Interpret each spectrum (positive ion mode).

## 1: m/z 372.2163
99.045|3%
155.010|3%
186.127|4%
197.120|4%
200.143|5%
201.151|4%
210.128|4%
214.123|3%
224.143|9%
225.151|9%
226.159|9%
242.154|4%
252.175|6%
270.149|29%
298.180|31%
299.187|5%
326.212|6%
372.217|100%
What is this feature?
Fragment formulas: 298.180 C19H24NO2+, 270.149 C17H20NO2+. Composition C22H30NO4+; not identified further. Energy setting: 27.5.

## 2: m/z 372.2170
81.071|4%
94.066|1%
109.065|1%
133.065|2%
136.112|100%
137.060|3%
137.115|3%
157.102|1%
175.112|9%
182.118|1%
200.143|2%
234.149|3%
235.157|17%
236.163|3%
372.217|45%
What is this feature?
Fragments: 175.112 C12H15O+, 136.112 C9H14N+. Best ion formula, uncertain: C22H30NO4+. Energy setting: 27.5.

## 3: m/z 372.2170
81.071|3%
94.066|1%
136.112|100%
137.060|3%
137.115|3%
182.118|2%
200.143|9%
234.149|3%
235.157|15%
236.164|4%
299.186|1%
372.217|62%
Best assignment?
Best ion formula, uncertain: C22H30NO4+. Energy setting: 27.5.

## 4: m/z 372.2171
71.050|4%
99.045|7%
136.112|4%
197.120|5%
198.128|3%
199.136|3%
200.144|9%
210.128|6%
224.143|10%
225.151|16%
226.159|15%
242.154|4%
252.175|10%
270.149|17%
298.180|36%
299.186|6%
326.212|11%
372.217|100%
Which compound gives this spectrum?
Composition C22H30NO4+; not identified further. Energy setting: 27.5.

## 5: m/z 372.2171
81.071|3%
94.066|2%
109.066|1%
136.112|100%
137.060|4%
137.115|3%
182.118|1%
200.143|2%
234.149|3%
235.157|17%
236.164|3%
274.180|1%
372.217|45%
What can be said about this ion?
Best ion formula, uncertain: C22H30NO4+. Energy setting: 27.5.

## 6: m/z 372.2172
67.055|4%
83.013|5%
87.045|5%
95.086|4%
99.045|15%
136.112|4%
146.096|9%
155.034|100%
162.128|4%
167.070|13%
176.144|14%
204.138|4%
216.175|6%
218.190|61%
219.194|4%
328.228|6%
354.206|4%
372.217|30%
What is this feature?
Fragment formulas: 218.190 C15H24N+, 155.034 C7H7O4+. Composition C22H30NO4+; not identified further. Energy setting: 27.5.

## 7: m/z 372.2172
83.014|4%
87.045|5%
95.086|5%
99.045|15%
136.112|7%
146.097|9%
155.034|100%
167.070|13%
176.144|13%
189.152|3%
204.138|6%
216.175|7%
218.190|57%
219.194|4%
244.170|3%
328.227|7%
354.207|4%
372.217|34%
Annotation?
Assigned ions: 218.190 C15H24N+, 155.034 C7H7O4+. Composition C22H30NO4+; not identified further. Energy setting: 27.5.

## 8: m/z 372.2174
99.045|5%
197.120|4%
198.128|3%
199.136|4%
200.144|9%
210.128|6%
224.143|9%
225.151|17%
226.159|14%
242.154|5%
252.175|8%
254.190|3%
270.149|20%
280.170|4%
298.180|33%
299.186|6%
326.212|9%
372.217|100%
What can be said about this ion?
Composition C22H30NO4+; not identified further. Energy setting: 27.5.

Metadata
Source given for the study: Stemona japonica
MS platform: Q Exactive
Study: Reference metabolome of Stemona japonica, several tissues, redundant spectra removed
